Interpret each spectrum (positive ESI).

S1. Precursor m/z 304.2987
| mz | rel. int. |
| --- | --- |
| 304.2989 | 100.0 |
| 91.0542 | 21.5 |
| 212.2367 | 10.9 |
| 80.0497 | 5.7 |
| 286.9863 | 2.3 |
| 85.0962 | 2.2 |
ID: Ion formula C21H38N+; adduct and structure open. Likely class: Benzene and substituted derivatives. Confidence 1.00. Retention time: 418 s.
Assigned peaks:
- m/z 80.0497 C5H6N+
- m/z 91.0542 C7H7+
- m/z 212.2367 C14H30N+ loss of C7H8
- m/z 304.2989 precursor

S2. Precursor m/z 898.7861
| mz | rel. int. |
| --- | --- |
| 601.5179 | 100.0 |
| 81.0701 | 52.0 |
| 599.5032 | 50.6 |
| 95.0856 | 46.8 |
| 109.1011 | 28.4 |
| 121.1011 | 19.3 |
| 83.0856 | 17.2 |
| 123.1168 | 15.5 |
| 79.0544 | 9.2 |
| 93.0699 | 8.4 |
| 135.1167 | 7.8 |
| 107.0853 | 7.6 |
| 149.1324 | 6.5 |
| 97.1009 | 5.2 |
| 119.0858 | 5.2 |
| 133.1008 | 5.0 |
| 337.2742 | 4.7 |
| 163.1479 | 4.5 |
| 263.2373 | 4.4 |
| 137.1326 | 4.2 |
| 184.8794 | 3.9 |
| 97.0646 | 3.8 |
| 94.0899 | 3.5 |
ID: Level 3: TG 54:5 | C57H100O6 | [M+NH4]+. Retention time: 418 s.
Assigned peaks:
- m/z 79.0544 C6H7+
- m/z 81.0701 C6H9+
- m/z 83.0856 C6H11+
- m/z 93.0699 C7H9+
- m/z 95.0856 C7H11+
- m/z 97.1009 C7H13+
- m/z 107.0853 C8H11+
- m/z 109.1011 C8H13+
- m/z 119.0858 C9H11+
- m/z 121.1011 C9H13+
- m/z 123.1168 C9H15+
- m/z 133.1008 C10H13+
- m/z 135.1167 C10H15+
- m/z 137.1326 C10H17+
- m/z 149.1324 C11H17+
- m/z 163.1479 C12H19+
- m/z 263.2373 C18H31O+
- m/z 337.2742 C21H37O3+
- m/z 599.5032 C39H67O4+
- m/z 601.5179 C39H69O4+

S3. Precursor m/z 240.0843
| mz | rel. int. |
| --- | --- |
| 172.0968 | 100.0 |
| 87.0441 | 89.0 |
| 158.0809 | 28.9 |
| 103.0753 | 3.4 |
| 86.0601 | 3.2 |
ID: Likely formula C9H15NO5 ([M+Na]+, ion C9H15NNaO5+). Likely class: Carboxylic acids and derivatives. This ion alone may not settle the call. Confidence 0.92. Retention time: 418 s.
Assigned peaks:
- m/z 87.0441 C4H7O2+
- m/z 158.0809 C7H12NO3+ loss of C2H3NaO2
- m/z 172.0968 C8H14NO3+ loss of CHNaO2

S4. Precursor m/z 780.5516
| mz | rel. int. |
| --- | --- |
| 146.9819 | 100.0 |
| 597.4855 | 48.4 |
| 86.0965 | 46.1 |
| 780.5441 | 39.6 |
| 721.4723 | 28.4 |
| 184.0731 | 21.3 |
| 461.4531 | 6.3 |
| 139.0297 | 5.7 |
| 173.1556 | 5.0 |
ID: Likely formula C42H80NO8P ([M+Na]+, ion C42H80NNaO8P+). Likely class: Glycerophospholipids. Confidence 0.97. Retention time: 421 s.
Assigned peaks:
- m/z 86.0965 C5H12N+
- m/z 146.9819 C2H5NaO4P+
- m/z 780.5441 precursor

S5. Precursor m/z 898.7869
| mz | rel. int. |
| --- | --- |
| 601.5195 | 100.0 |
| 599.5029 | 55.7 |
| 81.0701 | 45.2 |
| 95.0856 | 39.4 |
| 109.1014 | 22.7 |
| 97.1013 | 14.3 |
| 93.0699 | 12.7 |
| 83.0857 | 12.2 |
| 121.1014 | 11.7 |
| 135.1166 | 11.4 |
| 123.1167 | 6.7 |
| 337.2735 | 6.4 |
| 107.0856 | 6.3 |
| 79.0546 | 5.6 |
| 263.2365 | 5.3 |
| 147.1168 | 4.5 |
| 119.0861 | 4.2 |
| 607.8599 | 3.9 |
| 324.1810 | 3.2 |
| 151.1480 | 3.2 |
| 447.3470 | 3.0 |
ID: Lipid: TG 54:5 (C57H100O6, [M+NH4]+). Only the total of carbons and double bonds is known. Retention time: 424 s.
Assigned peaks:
- m/z 79.0546 C6H7+
- m/z 81.0701 C6H9+
- m/z 83.0857 C6H11+
- m/z 93.0699 C7H9+
- m/z 95.0856 C7H11+
- m/z 97.1013 C7H13+
- m/z 107.0856 C8H11+
- m/z 109.1014 C8H13+
- m/z 119.0861 C9H11+
- m/z 121.1014 C9H13+
- m/z 123.1167 C9H15+
- m/z 135.1166 C10H15+
- m/z 147.1168 C11H15+
- m/z 263.2365 C18H31O+
- m/z 337.2735 C21H37O3+
- m/z 599.5029 C39H67O4+
- m/z 601.5195 C39H69O4+

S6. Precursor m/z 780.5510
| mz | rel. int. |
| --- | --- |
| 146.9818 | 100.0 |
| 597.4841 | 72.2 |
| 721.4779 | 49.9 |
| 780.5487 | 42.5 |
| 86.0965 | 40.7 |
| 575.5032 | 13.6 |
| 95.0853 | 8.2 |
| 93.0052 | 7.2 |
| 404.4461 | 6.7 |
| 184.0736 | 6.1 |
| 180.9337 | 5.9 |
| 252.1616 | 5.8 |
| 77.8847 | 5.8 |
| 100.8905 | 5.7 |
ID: Likely formula C42H80NO8P ([M+Na]+, ion C42H80NNaO8P+). Likely class: Glycerophospholipids. Confidence 0.97. Retention time: 426 s.
Assigned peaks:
- m/z 86.0965 C5H12N+
- m/z 95.0853 C7H11+
- m/z 146.9818 C2H5NaO4P+
- m/z 721.4779 C39H71NaO8P+ loss of C3H9N
- m/z 780.5487 precursor

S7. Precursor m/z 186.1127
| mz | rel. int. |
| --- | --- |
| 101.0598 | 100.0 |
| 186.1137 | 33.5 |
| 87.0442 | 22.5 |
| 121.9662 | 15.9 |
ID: Ion formula C9H16NO3+; adduct and structure open. Confidence 0.99. Retention time: 427 s.
Assigned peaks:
- m/z 87.0442 C4H7O2+ loss of C5H9NO
- m/z 101.0598 C5H9O2+ loss of C4H7NO
- m/z 186.1137 precursor

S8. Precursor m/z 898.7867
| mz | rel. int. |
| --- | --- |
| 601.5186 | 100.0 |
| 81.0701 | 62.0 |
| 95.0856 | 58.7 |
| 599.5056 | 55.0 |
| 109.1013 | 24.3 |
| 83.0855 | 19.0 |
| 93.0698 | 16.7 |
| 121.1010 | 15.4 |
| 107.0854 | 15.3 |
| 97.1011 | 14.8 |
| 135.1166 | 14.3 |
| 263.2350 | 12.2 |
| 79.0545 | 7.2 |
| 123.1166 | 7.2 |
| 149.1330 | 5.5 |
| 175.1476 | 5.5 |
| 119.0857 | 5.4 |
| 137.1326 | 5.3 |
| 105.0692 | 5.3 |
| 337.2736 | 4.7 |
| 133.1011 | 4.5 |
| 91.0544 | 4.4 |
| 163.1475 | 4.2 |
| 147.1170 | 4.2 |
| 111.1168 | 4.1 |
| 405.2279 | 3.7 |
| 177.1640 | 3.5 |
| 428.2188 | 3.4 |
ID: triacylglycerol; TG 54:5; C57H100O6; [M+NH4]+. Retention time: 430 s.
Assigned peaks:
- m/z 79.0545 C6H7+
- m/z 81.0701 C6H9+
- m/z 83.0855 C6H11+
- m/z 91.0544 C7H7+
- m/z 93.0698 C7H9+
- m/z 95.0856 C7H11+
- m/z 97.1011 C7H13+
- m/z 105.0692 C8H9+
- m/z 107.0854 C8H11+
- m/z 109.1013 C8H13+
- m/z 111.1168 C8H15+
- m/z 119.0857 C9H11+
- m/z 121.1010 C9H13+
- m/z 123.1166 C9H15+
- m/z 133.1011 C10H13+
- m/z 135.1166 C10H15+
- m/z 137.1326 C10H17+
- m/z 147.1170 C11H15+
- m/z 149.1330 C11H17+
- m/z 163.1475 C12H19+
- m/z 175.1476 C13H19+
- m/z 263.2350 C18H31O+
- m/z 337.2736 C21H37O3+
- m/z 599.5056 C39H67O4+
- m/z 601.5186 C39H69O4+

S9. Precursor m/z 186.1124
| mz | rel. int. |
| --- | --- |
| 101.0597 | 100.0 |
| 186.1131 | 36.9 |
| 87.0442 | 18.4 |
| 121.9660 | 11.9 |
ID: Ion formula C9H16NO3+; adduct and structure open. Confidence 0.99. Retention time: 434 s.
Assigned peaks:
- m/z 87.0442 C4H7O2+ loss of C5H9NO
- m/z 101.0597 C5H9O2+ loss of C4H7NO
- m/z 186.1131 precursor

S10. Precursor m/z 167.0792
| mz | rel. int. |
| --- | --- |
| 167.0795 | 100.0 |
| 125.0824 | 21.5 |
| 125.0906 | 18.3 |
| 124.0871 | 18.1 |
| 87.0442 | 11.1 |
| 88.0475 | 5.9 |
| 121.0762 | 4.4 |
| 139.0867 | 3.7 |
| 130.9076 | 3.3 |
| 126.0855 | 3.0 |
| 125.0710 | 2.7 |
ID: Unassigned. Retention time: 435 s.

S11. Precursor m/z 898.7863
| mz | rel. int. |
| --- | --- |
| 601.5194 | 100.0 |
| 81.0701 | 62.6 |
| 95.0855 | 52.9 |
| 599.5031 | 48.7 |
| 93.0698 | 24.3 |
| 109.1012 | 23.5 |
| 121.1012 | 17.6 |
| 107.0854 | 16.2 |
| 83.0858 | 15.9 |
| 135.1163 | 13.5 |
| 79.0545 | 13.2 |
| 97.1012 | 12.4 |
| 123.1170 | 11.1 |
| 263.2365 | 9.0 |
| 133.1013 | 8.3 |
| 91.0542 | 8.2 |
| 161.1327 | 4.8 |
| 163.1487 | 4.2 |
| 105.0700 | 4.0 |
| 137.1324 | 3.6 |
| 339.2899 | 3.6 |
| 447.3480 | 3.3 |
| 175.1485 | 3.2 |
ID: triacylglycerol; TG 54:5; C57H100O6; [M+NH4]+. Retention time: 436 s.
Assigned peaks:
- m/z 79.0545 C6H7+
- m/z 81.0701 C6H9+
- m/z 83.0858 C6H11+
- m/z 91.0542 C7H7+
- m/z 93.0698 C7H9+
- m/z 95.0855 C7H11+
- m/z 97.1012 C7H13+
- m/z 105.0700 C8H9+
- m/z 107.0854 C8H11+
- m/z 109.1012 C8H13+
- m/z 121.1012 C9H13+
- m/z 123.1170 C9H15+
- m/z 133.1013 C10H13+
- m/z 135.1163 C10H15+
- m/z 161.1327 C12H17+
- m/z 163.1487 C12H19+
- m/z 263.2365 C18H31O+
- m/z 599.5031 C39H67O4+
- m/z 601.5194 C39H69O4+

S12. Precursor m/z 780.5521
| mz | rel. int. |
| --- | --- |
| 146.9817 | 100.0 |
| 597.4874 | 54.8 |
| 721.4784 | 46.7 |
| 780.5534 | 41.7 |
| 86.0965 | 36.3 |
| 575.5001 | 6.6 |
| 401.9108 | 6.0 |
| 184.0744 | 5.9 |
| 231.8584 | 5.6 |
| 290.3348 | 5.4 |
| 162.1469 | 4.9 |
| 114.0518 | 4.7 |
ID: Likely formula C42H80NO8P ([M+Na]+, ion C42H80NNaO8P+). Likely class: Glycerophospholipids. Confidence 0.97. Retention time: 438 s.
Assigned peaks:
- m/z 86.0965 C5H12N+
- m/z 114.0518 C3H9NNaO2+
- m/z 146.9817 C2H5NaO4P+
- m/z 721.4784 C39H71NaO8P+ loss of C3H9N
- m/z 780.5534 precursor

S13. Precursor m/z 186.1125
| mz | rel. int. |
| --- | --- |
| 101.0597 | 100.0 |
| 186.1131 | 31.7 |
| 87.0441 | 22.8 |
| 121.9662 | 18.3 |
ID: Ion formula C9H16NO3+; adduct and structure open. Confidence 0.99. Retention time: 441 s.
Assigned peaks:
- m/z 87.0441 C4H7O2+ loss of C5H9NO
- m/z 101.0597 C5H9O2+ loss of C4H7NO
- m/z 186.1131 precursor

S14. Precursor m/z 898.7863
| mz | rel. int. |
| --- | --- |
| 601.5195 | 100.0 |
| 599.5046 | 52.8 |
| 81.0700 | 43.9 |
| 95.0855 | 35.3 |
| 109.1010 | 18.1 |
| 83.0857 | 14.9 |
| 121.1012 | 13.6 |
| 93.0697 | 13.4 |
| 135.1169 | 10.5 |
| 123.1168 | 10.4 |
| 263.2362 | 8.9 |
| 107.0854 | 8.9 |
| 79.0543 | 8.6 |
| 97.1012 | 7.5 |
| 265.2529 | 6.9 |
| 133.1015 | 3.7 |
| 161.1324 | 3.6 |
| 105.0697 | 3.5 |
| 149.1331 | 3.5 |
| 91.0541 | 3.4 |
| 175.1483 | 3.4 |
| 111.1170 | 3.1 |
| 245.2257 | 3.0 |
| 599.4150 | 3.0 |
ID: Level 3: TG 54:5 | C57H100O6 | [M+NH4]+. Only the total of carbons and double bonds is known. Retention time: 441 s.
Assigned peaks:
- m/z 79.0543 C6H7+
- m/z 81.0700 C6H9+
- m/z 83.0857 C6H11+
- m/z 93.0697 C7H9+
- m/z 95.0855 C7H11+
- m/z 97.1012 C7H13+
- m/z 107.0854 C8H11+
- m/z 109.1010 C8H13+
- m/z 121.1012 C9H13+
- m/z 123.1168 C9H15+
- m/z 135.1169 C10H15+
- m/z 263.2362 C18H31O+
- m/z 265.2529 C18H33O+
- m/z 599.5046 C39H67O4+
- m/z 601.5195 C39H69O4+

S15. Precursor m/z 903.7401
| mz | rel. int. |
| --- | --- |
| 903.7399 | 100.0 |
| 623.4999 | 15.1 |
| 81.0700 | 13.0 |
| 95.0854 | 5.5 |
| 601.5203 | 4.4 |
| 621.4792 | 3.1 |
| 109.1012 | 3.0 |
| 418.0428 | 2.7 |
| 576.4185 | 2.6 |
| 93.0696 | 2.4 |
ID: Likely formula C57H100O6 ([M+Na]+, ion C57H100NaO6+). Confidence 0.96. Retention time: 445 s.
Assigned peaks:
- m/z 81.0700 C6H9+
- m/z 93.0696 C7H9+
- m/z 95.0854 C7H11+
- m/z 109.1012 C8H13+
- m/z 576.4185 C36H57NaO4+•
- m/z 903.7399 precursor

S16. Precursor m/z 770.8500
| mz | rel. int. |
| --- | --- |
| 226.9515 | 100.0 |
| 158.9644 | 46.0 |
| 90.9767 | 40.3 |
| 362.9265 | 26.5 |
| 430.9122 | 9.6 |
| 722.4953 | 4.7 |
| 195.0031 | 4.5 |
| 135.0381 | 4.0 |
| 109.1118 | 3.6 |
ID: Unassigned. Retention time: 446 s.

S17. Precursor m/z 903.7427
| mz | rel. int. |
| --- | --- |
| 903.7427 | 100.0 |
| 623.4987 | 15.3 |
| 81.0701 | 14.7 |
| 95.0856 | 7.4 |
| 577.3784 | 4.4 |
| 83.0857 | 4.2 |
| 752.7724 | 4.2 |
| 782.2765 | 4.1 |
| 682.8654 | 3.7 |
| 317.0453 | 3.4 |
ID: Ion formula probably C57H100NaO6+. Retention time: 446 s.
Assigned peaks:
- m/z 81.0701 C6H9+
- m/z 83.0857 C6H11+
- m/z 95.0856 C7H11+
- m/z 903.7427 precursor

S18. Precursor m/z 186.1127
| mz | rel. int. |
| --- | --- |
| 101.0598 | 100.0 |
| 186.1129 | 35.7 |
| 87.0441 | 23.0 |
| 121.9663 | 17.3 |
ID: Ion formula C9H16NO3+; adduct and structure open. Confidence 0.99. Retention time: 447 s.
Assigned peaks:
- m/z 87.0441 C4H7O2+ loss of C5H9NO
- m/z 101.0598 C5H9O2+ loss of C4H7NO
- m/z 186.1129 precursor

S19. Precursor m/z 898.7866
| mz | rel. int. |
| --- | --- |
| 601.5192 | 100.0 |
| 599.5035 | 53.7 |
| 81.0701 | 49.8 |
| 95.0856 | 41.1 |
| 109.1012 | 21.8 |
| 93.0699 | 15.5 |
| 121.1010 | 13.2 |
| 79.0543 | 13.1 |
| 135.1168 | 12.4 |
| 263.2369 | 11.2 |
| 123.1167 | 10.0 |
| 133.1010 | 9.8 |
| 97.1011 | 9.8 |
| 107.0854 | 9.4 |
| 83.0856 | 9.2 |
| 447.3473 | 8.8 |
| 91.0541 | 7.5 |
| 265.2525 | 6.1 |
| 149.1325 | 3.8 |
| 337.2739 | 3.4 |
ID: [M+NH4]+ of TG 54:5, C57H100O6 (rule-based lipid annotation). Retention time: 448 s.
Assigned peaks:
- m/z 79.0543 C6H7+
- m/z 81.0701 C6H9+
- m/z 83.0856 C6H11+
- m/z 91.0541 C7H7+
- m/z 93.0699 C7H9+
- m/z 95.0856 C7H11+
- m/z 97.1011 C7H13+
- m/z 107.0854 C8H11+
- m/z 109.1012 C8H13+
- m/z 121.1010 C9H13+
- m/z 123.1167 C9H15+
- m/z 133.1010 C10H13+
- m/z 135.1168 C10H15+
- m/z 263.2369 C18H31O+
- m/z 265.2525 C18H33O+
- m/z 447.3473 C28H47O4+
- m/z 599.5035 C39H67O4+
- m/z 601.5192 C39H69O4+

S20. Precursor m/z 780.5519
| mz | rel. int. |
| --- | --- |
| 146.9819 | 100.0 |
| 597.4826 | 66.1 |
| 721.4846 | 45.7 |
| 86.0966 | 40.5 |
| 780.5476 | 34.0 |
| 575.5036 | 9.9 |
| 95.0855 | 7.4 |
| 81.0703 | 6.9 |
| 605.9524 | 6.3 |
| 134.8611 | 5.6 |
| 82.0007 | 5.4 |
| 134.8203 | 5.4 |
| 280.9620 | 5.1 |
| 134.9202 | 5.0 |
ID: Likely formula C42H80NO8P ([M+Na]+, ion C42H80NNaO8P+). Likely class: Glycerophospholipids. Confidence 0.97. Retention time: 450 s.
Assigned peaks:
- m/z 81.0703 C6H9+
- m/z 86.0966 C5H12N+
- m/z 95.0855 C7H11+
- m/z 146.9819 C2H5NaO4P+
- m/z 780.5476 precursor

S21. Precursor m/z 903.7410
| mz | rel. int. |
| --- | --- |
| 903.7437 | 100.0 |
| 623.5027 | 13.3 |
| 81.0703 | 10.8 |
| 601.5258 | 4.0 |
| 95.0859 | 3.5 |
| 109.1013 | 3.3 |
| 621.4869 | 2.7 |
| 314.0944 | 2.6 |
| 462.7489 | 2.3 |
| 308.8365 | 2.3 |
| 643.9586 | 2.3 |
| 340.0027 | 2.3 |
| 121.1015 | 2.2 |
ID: Likely formula C57H100O6 ([M+Na]+, ion C57H100NaO6+). Likely class: Glycerolipids. Confidence 0.93. Retention time: 452 s.
Assigned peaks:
- m/z 81.0703 C6H9+
- m/z 95.0859 C7H11+
- m/z 109.1013 C8H13+
- m/z 121.1015 C9H13+
- m/z 903.7437 precursor

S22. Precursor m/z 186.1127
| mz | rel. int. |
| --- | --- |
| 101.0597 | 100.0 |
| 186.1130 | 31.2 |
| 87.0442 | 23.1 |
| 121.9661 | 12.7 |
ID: Ion formula C9H16NO3+; adduct and structure open. Confidence 0.99. Retention time: 453 s.
Assigned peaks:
- m/z 87.0442 C4H7O2+ loss of C5H9NO
- m/z 101.0597 C5H9O2+ loss of C4H7NO
- m/z 186.1130 precursor

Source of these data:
Organism: Zea mays, Bacillus subtilis
Mass spectrometer: Q-Exactive
Preparation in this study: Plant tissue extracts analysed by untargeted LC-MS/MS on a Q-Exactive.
Material: sprout
Time: time point T4
Project: Corn Time Laps II
Keywords: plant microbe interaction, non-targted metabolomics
